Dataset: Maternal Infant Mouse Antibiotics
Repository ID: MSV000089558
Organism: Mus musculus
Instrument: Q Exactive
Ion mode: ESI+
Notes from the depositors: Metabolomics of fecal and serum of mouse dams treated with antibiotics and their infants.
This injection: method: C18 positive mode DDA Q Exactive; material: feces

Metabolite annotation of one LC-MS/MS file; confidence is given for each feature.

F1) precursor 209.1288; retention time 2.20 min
**Minor** 133.101 [C10H13+ loss of CH4N2O2]
**Intermediate** 69.070 [C5H9+ loss of C6H8N2O2], 114.055 [C5H8NO2+ loss of C6H9N], 125.071 [C6H9N2O+ loss of C5H8O], 154.142, 163.123 [C10H15N2+ loss of CH2O2], 182.137, 209.129 [precursor]
**Dominant** 105.034 [C7H5O+ loss of C4H12N2O], 113.071 [C5H9N2O+ loss of C6H8O], 124.112 [C8H14N+ loss of C3H3NO2], 149.060 [C9H9O2+ loss of C2H8N2], 153.139 [C9H17N2+ loss of C2O2], 181.134 [C10H17N2O+ loss of CO]
Assignment: Best ion formula, uncertain: C11H17N2O2+.

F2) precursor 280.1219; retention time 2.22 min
**Minor** 88.040 [C3H6NO2+ loss of C8H16O3S], 127.058 [C7H11S+ loss of C4H11NO5], 217.090 [C10H17O3S+ loss of CH5NO2], 245.085 [C11H17O4S+ loss of H2O + NH3]
**Intermediate** 74.006 [C2H4NS+], 149.023 [C8H5O3+ loss of C3H17NO2S], 177.055, 216.106 [C10H18NO2S+ loss of CH2O2 + H2O], 262.111 [C11H20NO4S+ loss of H2O], 263.094 [C11H19O5S+ loss of NH3], 280.122 [precursor]
**Dominant** 95.086 [C7H11+ loss of C4H11NO5S], 120.012 [C3H6NO2S+ loss of C8H16O3], 244.100 [C11H18NO3S+ loss of 2 H2O]
Assignment: Likely formula C11H21NO5S ([M+H]+, ion C11H22NO5S+).
Ranked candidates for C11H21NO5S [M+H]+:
- CCCCCC(O)C(SCC(N)C(=O)O)C(=O)O (in silico): 0.15
- none of these: 0.85

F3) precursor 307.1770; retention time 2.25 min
**Minor** 72.081, 84.081, 131.129 [C5H15N4+ loss of C10H8O3], 146.060, 247.145 [C14H19N2O2+ loss of CH4N2O], 291.154
**Intermediate** 115.087 [C5H11N2O+ loss of C10H12N2O2], 145.029 [C9H5O2+ loss of C6H18N4O], 178.058, 248.129 [C14H18NO3+ loss of CH5N3], 290.150 [C15H20N3O3+ loss of NH3]
**Dominant** 114.103 [C5H12N3+ loss of C10H11NO3], 177.055 [C10H9O3+ loss of C5H14N4], 307.177 [precursor]
Assignment: [M+H]+ of C15H22N4O3: Feruloyl agmatine, COc1cc(C=CC(=O)NCCCCNC(=N)N)ccc1O, or an isomer much like it.
Ranked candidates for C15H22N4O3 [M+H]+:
- Feruloyl agmatine, COc1cc(C=CC(=O)NCCCCNC(=N)N)ccc1O: 0.44
- none of these: 0.56

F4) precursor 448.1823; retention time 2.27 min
**Intermediate** 70.066, 87.044 [C4H7O2+], 123.044 [C7H7O2+], 175.076 [C11H11O2+], 191.107 [C12H15O2+], 202.094, 220.105, 256.126
**Dominant** 173.096 [C12H13O+], 177.091 [C11H13O2+], 201.091 [C13H13O2+], 219.102 [C13H15O3+], 237.112 [C13H17O4+], 255.123 [C13H19O5+ loss of C6H11NO6]
Assignment: Likely formula C19H26O11 ([M+NH4]+, ion C19H30NO11+).

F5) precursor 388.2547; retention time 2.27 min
**Intermediate** 70.066, 72.081, 120.081, 132.102, 166.086 [C9H12NO2+], 177.112 [C8H17O4+], 178.058, 340.821, 371.228 [C16H35O9+ loss of NH3]
**Dominant** 86.097, 89.060 [C4H9O2+], 116.071, 133.086 [C6H13O3+], 177.055 [C10H9O3+]
Assignment: The ion is C16H38NO9+. Class: Organooxygen compounds.

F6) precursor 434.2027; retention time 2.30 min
**Intermediate** 70.066, 83.049 [C5H7O+], 85.029 [C4H5O2+], 149.096 [C10H13O+], 167.071 [C9H11O3+], 238.116
**Dominant** 116.071, 120.081, 177.091 [C11H13O2+], 179.071 [C10H11O3+], 191.107 [C12H15O2+], 193.086 [C11H13O3+], 219.102 [C13H15O3+], 237.113 [C13H17O4+ loss of C6H15NO6]
Assignment: The ion is C19H32NO10+.

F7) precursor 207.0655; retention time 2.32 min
**Minor** 95.086, 149.096, 157.040, 162.055
**Intermediate** 84.960, 120.053, 120.081, 148.048, 176.043
**Dominant** 91.054 [C7H7+ loss of C4H4O4], 119.049 [C8H7O+ loss of C3H4O3], 147.044 [C9H7O2+ loss of C2H4O2], 175.039 [C10H7O3+ loss of CH4O], 207.065 [precursor]
Assignment: The ion is C11H11O4+. Class: Cinnamic acids and derivatives.

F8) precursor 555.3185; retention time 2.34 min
**Intermediate** 84.081 [C5H10N+], 98.097 [C6H12N+], 151.076 [C9H11O2+], 155.118 [C8H15N2O+], 220.097 [C12H14NO3+], 247.144 [C14H19N2O2+]
**Dominant** 70.065 [C4H8N+], 112.112 [C7H14N+], 129.139 [C7H17N2+], 163.039 [C9H7O3+], 191.070 [C11H11O3+], 248.128 [C14H18NO3+], 319.202 [C18H27N2O3+], 555.319 [precursor]
Assignment: Likely formula C30H42N4O6 ([M+H]+, ion C30H43N4O6+).

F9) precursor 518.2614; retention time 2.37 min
**Intermediate** 98.060 [C5H8NO+], 116.071 [C5H10NO2+], 167.118 [C9H15N2O+], 177.055 [C10H9O3+], 195.113 [C10H15N2O2+], 214.127, 306.145 [C15H20N3O4+], 311.180
**Dominant** 70.066 [C4H8N+], 126.055 [C6H8NO2+], 181.097 [C9H13N2O2+], 209.092 [C10H13N2O3+], 213.124 [C10H17N2O3+], 310.177 [C15H24N3O4+]
Assignment: Likely formula C25H35N5O7 ([M+H]+, ion C25H36N5O7+).

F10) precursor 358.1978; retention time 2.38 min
**Minor** 69.070, 105.034, 112.039, 117.074, 197.129, 229.155
**Intermediate** 70.066 [C4H8N+], 87.100, 163.076 [C10H11O2+ loss of C6H17N3O4], 225.124 [C11H17N2O3+ loss of C5H11NO3]
**Dominant** 86.097 [C5H12N+], 116.071 [C5H10NO2+]
Assignment: Likely formula C16H27N3O6 ([M+H]+, ion C16H28N3O6+).
Ranked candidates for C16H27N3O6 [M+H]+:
- CCC(C)C(NC(=O)C(CO)NC(C)=O)C(=O)N1CCCC1C(=O)O (in silico): 0.12
- none of these: 0.88

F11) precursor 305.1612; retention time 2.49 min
**Minor** 71.069, 72.081, 98.060, 113.090, 114.103, 131.129, 157.109, 177.055
**Intermediate** 305.161 [precursor]
**Dominant** 70.066 [C4H8N+], 112.087 [C5H10N3+ loss of C10H11NO3]
Assignment: Best ion formula, uncertain: C15H21N4O3+.
Ranked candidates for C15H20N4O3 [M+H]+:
- COc1cc(C=CC(=O)NC2CCCN2C(=N)N)ccc1O (in silico): 0.13
- none of these: 0.87

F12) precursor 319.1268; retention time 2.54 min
**Dominant** 70.066 [C4H8N+], 81.070 [C6H9+], 84.045 [C4H6NO+], 93.070 [C7H9+], 95.049 [C6H7O+], 95.086 [C7H11+], 112.076 [C6H10NO+], 121.101 [C9H13+ loss of C5H7N2NaO5], 130.050 [C5H8NO3+ loss of C9H12NNaO2], 146.060 [C9H8NO+ loss of C5H12NNaO4], 159.092 [C10H11N2+ loss of C4H9NaO5], 177.055 [C10H9O3+ loss of C4H11N2NaO2], 300.134, 319.127 [precursor]
Assignment: Likely formula C14H20N2O5 ([M+Na]+, ion C14H20N2NaO5+). This ion alone may not settle the call.

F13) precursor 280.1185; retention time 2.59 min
**Minor** 86.060, 117.034, 146.032, 149.024, 162.055, 245.139, 280.118 [precursor]
**Intermediate** 178.058
**Dominant** 145.029 [C9H5O2+ loss of C5H13NO3], 177.055 [C10H9O3+ loss of C4H9NO2]
Assignment: The ion is C14H18NO5+.

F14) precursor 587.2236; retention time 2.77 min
**Minor** 70.065, 72.081, 86.097, 116.071, 148.048, 218.102, 218.118, 441.187
**Intermediate** 145.029 [C9H5O2+], 178.058, 235.144 [C13H19N2O2+], 265.155 [C14H21N2O3+]
**Dominant** 147.044 [C9H7O2+], 177.055 [C10H9O3+]
Assignment: The ion is C29H35N2O11+.

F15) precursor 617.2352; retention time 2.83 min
**Minor** 70.065, 72.081, 116.071, 117.034, 146.060, 244.130, 248.128, 266.159, 441.153
**Intermediate** 86.097 [C5H12N+], 178.058, 265.155 [C14H21N2O3+]
**Dominant** 145.029 [C9H5O2+], 177.055 [C10H9O3+]
Assignment: The ion is C30H37N2O12+.

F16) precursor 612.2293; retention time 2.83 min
**Minor** 187.076 [C12H11O2+]
**Intermediate** 81.034 [C5H5O+], 107.049 [C7H7O+], 145.065 [C10H9O+], 174.063, 190.063, 206.090, 247.097 [C14H15O4+]
**Dominant** 167.070 [C9H11O3+], 173.060 [C11H9O2+], 205.086 [C12H13O3+], 217.086 [C13H13O3+], 235.097 [C13H15O4+], 265.107 [C14H17O5+]
Assignment: Likely formula C28H34O14 ([M+NH4]+, ion C28H38NO14+).
Ranked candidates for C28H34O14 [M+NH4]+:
- COc1cc(C2OCC3C(c4cc(OC)c(OC5OC(C(=O)O)C(O)C(O)C5O)c(OC)c4)OCC23)cc(OC)c1O (in silico): 0.10
- none of these: 0.90

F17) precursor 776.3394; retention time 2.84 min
**Minor** 178.058, 274.192, 275.176
**Intermediate** 72.081 [C4H10N+], 145.028 [C9H5O2+], 146.060 [C9H8NO+], 148.048, 162.055 [C9H8NO2+], 203.118 [C12H15N2O+], 207.065 [C11H11O4+], 292.202 [C16H26N3O2+]
**Dominant** 147.044 [C9H7O2+], 177.055 [C10H9O3+], 204.102 [C12H14NO2+]
Assignment: The ion is C41H50N3O12+.

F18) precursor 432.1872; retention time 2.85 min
**Minor** 120.081
**Intermediate** 88.039, 123.044 [C7H7O2+], 147.044 [C9H7O2+], 161.060 [C10H9O2+], 178.058, 204.110, 222.121, 240.132
**Dominant** 145.029 [C9H5O2+], 177.055 [C10H9O3+], 203.107 [C13H15O2+], 221.118 [C13H17O3+], 239.128 [C13H19O4+ loss of C6H11NO6]
Assignment: Likely formula C19H26O10 ([M+NH4]+, ion C19H30NO10+).

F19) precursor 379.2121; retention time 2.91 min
**Dominant** 81.070 [C6H9+], 93.070 [C7H9+], 95.086 [C7H11+], 97.065 [C6H9O+], 107.086 [C8H11+], 109.065 [C7H9O+], 121.065 [C8H9O+], 123.081 [C8H11O+], 126.022, 145.102 [C11H13+], 147.044 [C9H7O2+], 147.117 [C11H15+], 153.091 [C9H13O2+], 379.212 [precursor]
Assignment: The ion is C21H31O6+.

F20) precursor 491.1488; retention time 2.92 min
**Minor** 250.144 [C14H20NO3+], 267.171
**Intermediate** 72.081 [C4H10N+], 119.049 [C8H7O+], 148.048, 178.058, 235.144 [C13H19N2O2+], 248.128 [C14H18NO3+], 265.155 [C14H21N2O3+], 315.101, 345.112
**Dominant** 145.029 [C9H5O2+], 147.044 [C9H7O2+], 177.055 [C10H9O3+]
Assignment: Likely formula C23H26N2O8S ([M+H]+, ion C23H27N2O8S+).
Ranked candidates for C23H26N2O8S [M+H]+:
- COc1cc(C=CC(=O)NCCCCNC(=O)C=Cc2ccc(OS(=O)(=O)O)cc2)ccc1O (in silico): 0.17
- COc1cc(C=CC(=O)N(CCCCN)C(=O)C=Cc2ccc(OS(=O)(=O)O)cc2)ccc1O (in silico): 0.03
- none of these: 0.80

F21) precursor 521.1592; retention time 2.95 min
**Minor** 72.081, 117.034, 146.032, 248.128
**Intermediate** 178.058, 265.155 [C14H21N2O3+], 345.112
**Dominant** 145.029 [C9H5O2+], 177.055 [C10H9O3+]
Assignment: Likely formula C24H28N2O9S ([M+H]+, ion C24H29N2O9S+).
Ranked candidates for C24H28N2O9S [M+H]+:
- COc1cc(C=CC(=O)NCCCCNC(=O)C=Cc2ccc(OS(=O)(=O)O)c(OC)c2)ccc1O (in silico): 0.14
- none of these: 0.86

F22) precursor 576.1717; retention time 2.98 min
**Minor** 70.066, 86.097 [C5H12N+], 116.071 [C5H10NO2+], 177.055 [C10H9O3+], 184.073, 190.050 [C10H8NO3+]
**Intermediate** 119.049 [C8H7O+], 120.081 [C8H10N+], 147.044 [C9H7O2+], 162.055 [C9H8NO2+], 208.060 [C10H10NO4+], 208.069
**Dominant** 175.039 [C10H7O3+], 207.065 [C11H11O4+]
Assignment: The ion is C27H30NO13+.

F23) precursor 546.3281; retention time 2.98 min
**Intermediate** 135.117 [C10H15+], 151.112 [C10H15O+], 273.222 [C19H29O+], 300.241, 333.222, 351.232 [C24H31O2+ loss of C3H17NO8]
**Dominant** 126.022, 141.018 [C6H5O4+], 145.029 [C9H5O2+], 177.055 [C10H9O3+], 208.064, 281.227 [C21H29+], 299.237 [C21H31O+], 317.248 [C21H33O2+]
Assignment: Likely formula C27H44O10 ([M+NH4]+, ion C27H48NO10+).

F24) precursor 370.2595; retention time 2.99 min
**Intermediate** 126.022
**Dominant** 69.034 [C4H5O+], 85.029 [C4H5O2+], 86.097 [C5H12N+], 116.071 [C5H10NO2+], 121.101 [C9H13+], 123.117 [C9H15+], 125.096 [C8H13O+], 149.096 [C10H13O+], 173.133 [C13H17+ loss of C7H19NO5], 191.143 [C13H19O+ loss of C7H17NO4], 209.154 [C13H21O2+ loss of C7H15NO3], 299.201 [C20H27O2+ loss of H9NO3], 317.212 [C20H29O3+ loss of 2 H2O + NH3]
Assignment: [M+H]+ of CAR 13:2;O, C20H35NO5 (rule-based lipid annotation). The places of the oxygens and of any double bond are not determined.

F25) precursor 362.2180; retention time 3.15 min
**Intermediate** 79.055 [C6H7+], 95.086 [C7H11+], 107.086 [C8H11+], 133.101 [C10H13+], 309.206
**Dominant** 73.029 [C3H5O2+], 81.070 [C6H9+], 93.070 [C7H9+], 97.065 [C6H9O+], 109.065 [C7H9O+], 135.117 [C10H15+], 177.128 [C12H17O+ loss of C5H15NO6], 195.138 [C12H19O2+ loss of C5H13NO5], 291.196
Assignment: Likely formula C17H28O7 ([M+NH4]+, ion C17H32NO7+).
Ranked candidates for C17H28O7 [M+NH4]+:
- CCC=CCC1C(CC(=O)O)CCC1OC1OCC(O)C(O)C1O (in silico): 0.12
- none of these: 0.88

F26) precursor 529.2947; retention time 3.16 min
**Minor** 223.148, 352.236, 477.250
**Intermediate** 119.086 [C9H11+], 199.148 [C15H19+], 210.136, 227.143 [C16H19O+], 315.211, 334.225, 351.232, 476.247 [C26H38NO5S+ loss of 2 H2O + NH3]
**Dominant** 126.022 [C2H8NO3S+], 209.133, 333.222
Assignment: Likely formula C26H41NO7S ([M+NH4]+, ion C26H45N2O7S+).

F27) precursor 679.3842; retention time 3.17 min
**Intermediate** 81.070 [C6H9+], 149.133 [C11H17+], 175.148 [C13H19+], 208.064 [C7H14NO4S+], 215.180 [C16H23+], 321.258, 339.269 [C24H35O+]
**Dominant** 126.022 [C2H8NO3S+], 161.133 [C12H17+], 181.050 [C9H9O4+], 201.164 [C15H21+], 235.097 [C13H15O4+], 464.284, 465.287
Assignment: Likely formula C32H55NO11S ([M+NH4]+, ion C32H59N2O11S+).
Ranked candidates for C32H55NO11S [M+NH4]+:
- CC(CCC(=O)NCCS(=O)(=O)O)C1CCC2C3C(O)CC4CC(OC5OC(CO)C(O)C(O)C5O)CCC4(C)C3CCC12C (in silico): 0.09
- CC(CCC(=O)NCCS(=O)(=O)O)C1CCC2C3C(OC4OC(CO)C(O)C(O)C4O)CC4CC(O)CCC4(C)C3CCC12C (in silico): 0.03
- none of these: 0.88

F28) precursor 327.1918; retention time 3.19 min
**Minor** 69.070 [C5H9+], 107.086 [C8H11+], 119.086 [C9H11+]
**Intermediate** 72.081 [C4H10N+], 81.070 [C6H9+], 95.086 [C7H11+], 126.055 [C6H8NO2+], 133.101 [C10H13+ loss of C6H14N2O5], 183.121, 281.186 [C15H25N2O3+ loss of CH2O2], 291.196
**Dominant** 114.055 [C5H8NO2+], 168.102 [C9H14NO2+ loss of C7H13NO3], 182.118 [C10H16NO2+ loss of C6H11NO3]
Assignment: Best ion formula, uncertain: C16H27N2O5+.

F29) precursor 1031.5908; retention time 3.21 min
**Minor** 108.012, 173.133, 199.148, 208.064 [C7H14NO4S+], 355.264 [C24H35O2+], 481.281
**Intermediate** 159.117 [C12H15+], 161.133 [C12H17+], 177.055 [C10H9O3+], 319.242, 337.253, 462.267 [C26H40NO4S+], 480.279 [C26H42NO5S+]
**Dominant** 126.022 [C2H8NO3S+]
Assignment: The ion is C52H91N2O14S2+.
Ranked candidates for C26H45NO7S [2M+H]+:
- taurohyocholic acid, CC(CCC(=O)NCCS(=O)(=O)O)C1CCC2C3C(O)C(O)C4CC(O)CCC4(C)C3CCC12C: 0.30
- none of these: 0.70

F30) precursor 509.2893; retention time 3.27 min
**Intermediate** 70.065 [C4H8N+], 81.070 [C6H9+], 95.086 [C7H11+], 121.101 [C9H13+], 144.102 [C7H14NO2+], 177.164 [C13H21+]
**Dominant** 60.081 [C3H10N+], 85.029 [C4H5O2+], 116.071 [C5H10NO2+], 120.081 [C8H10N+], 126.022 [C2H8NO3S+], 259.191 [C14H27O4+], 384.275 [C21H38NO5+ loss of C2H7NO3S], 509.289 [precursor]
Assignment: Likely formula C23H44N2O8S ([M+H]+, ion C23H45N2O8S+).
Ranked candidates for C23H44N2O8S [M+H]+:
- C[N+](C)(C)CC(CC(=O)[O-])OC(=O)CCCCCCCCCCCCC(=O)NCCS(=O)(=O)O (in silico): 0.22
- none of these: 0.78

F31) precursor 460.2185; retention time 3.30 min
**Intermediate** 116.071, 120.081, 130.050, 148.061, 149.060 [C9H9O2+], 163.076 [C10H11O2+], 177.055 [C10H9O3+], 221.154 [C14H21O2+], 228.048, 250.152, 268.163
**Dominant** 123.044 [C7H7O2+], 249.149 [C15H21O3+], 267.159 [C15H23O4+ loss of C6H11NO6]
Assignment: Likely formula C21H30O10 ([M+NH4]+, ion C21H34NO10+).

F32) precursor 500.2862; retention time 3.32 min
**Intermediate** 81.070 [C6H9+], 157.101 [C12H13+], 161.133 [C12H17+], 171.117 [C13H15+], 197.133 [C15H17+], 243.211 [C18H27+], 254.199, 307.227 [C19H31O3+ loss of C6H11NO6]
**Dominant** 141.018 [C6H5O4+], 159.117 [C12H15+], 253.195 [C19H25+], 271.206 [C19H27O+], 272.209, 289.217 [C19H29O2+]
Assignment: Likely formula C25H38O9 ([M+NH4]+, ion C25H42NO9+).

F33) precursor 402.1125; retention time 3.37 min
**Intermediate** 60.081 [C3H10N+], 81.070 [C6H9+], 93.070 [C7H9+], 95.086 [C7H11+], 107.086 [C8H11+], 121.101 [C9H13+], 126.022 [C2H8NO3S+], 135.117 [C10H15+], 221.154, 229.052
**Dominant** 85.029 [C4H5O2+], 130.050 [C5H8NO3+], 228.048 [C13H10NOS+ loss of C6H10N2O4], 274.054 [C14H12NO3S+ loss of C5H8N2O2]
Assignment: Ion C19H20N3O5S+; neutral C19H19N3O5S, RDBE 12; structure open.
